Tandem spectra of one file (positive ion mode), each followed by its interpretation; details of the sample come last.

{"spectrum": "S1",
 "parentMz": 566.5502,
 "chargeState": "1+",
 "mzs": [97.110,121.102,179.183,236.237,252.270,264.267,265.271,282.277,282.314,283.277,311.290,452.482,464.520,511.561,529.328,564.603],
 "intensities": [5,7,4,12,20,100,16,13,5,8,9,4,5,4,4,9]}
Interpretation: Fragments are those of a ceramide. Mass fits Cer 18:1;O2/18:0, C36H71NO3, as [M+H]+. Observed at 12.3 min.
Fragment ions: 236.237 C16H30N+; 264.267 C18H34N+; 282.277 C18H36NO+; 282.314 C19H40N+; 452.482 C30H62NO+; 464.520 C32H66N+

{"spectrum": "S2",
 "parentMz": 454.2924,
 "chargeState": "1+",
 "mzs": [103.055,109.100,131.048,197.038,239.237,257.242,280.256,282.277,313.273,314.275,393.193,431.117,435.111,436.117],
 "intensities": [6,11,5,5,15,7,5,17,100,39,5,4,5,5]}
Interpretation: lysophosphatidylethanolamine; LPE 16:0; C21H44NO7P; [M+H]+. Observed at 6.4 min.
Fragment ions: 103.055 C8H7+; 131.048 C9H7O+; 239.237 C16H31O+; 282.277 C18H36NO+; 313.273 C19H37O3+

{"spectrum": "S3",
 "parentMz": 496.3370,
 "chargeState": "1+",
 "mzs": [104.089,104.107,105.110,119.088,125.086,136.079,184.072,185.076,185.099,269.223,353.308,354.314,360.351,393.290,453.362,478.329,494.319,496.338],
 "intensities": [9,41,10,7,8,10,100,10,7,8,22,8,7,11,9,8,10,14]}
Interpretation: Fragments are those of a lysophosphatidylcholine. Mass fits LPC 16:0, C24H50NO7P, as [M+H]+. Observed at 6.7 min.
Fragment ions: 104.107 C5H14NO+; 478.329 C24H49NO6P+ loss of H2O; 496.338 C24H51NO7P+ (precursor)

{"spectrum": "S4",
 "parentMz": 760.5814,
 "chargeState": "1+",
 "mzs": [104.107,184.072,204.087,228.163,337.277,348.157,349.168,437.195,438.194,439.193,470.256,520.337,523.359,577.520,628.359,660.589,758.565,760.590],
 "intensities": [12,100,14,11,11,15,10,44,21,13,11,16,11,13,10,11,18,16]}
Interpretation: PC 34:1, C42H82NO8P, [M+H]+; phosphatidylcholine by its class-specific fragments. Observed at 6.3 min.
Fragment ions: 104.107 C5H14NO+; 204.087 C8H14NO5+; 337.277 C24H35N+•; 520.337 C26H51NO7P+; 660.589 C42H78NO4+ loss of H5O4P; 760.590 C42H83NO8P+ (precursor)

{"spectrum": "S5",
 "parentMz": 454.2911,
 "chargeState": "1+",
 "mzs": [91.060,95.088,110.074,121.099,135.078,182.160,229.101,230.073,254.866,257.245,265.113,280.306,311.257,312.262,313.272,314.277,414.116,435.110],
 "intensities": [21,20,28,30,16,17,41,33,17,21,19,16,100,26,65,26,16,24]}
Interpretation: Lipid: LPE 16:0 (C21H44NO7P, [M+H]+). Observed at 6.1 min.
Fragment ions: 257.245 C16H33O2+; 311.257 C19H35O3+; 313.272 C19H37O3+

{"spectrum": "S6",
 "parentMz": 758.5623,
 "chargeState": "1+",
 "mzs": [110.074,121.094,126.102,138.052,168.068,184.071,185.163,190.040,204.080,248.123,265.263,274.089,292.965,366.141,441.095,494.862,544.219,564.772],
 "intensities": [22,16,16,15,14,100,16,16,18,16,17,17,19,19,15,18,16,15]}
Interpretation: Fragments are those of a phosphatidylcholine. Mass fits PC 34:2, C42H80NO8P, as [M+H]+. Observed at 13.5 min.
Fragment ions: 204.080 C15H10N+

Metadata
Source: Homo sapiens
Acquired on: maXis
Material: cystic fibrosis sputum
Clinical group: cystic fibrosis
Treatment: uncultured sputum
Dataset: WinCF pH Experiment Dec 2015
Accession: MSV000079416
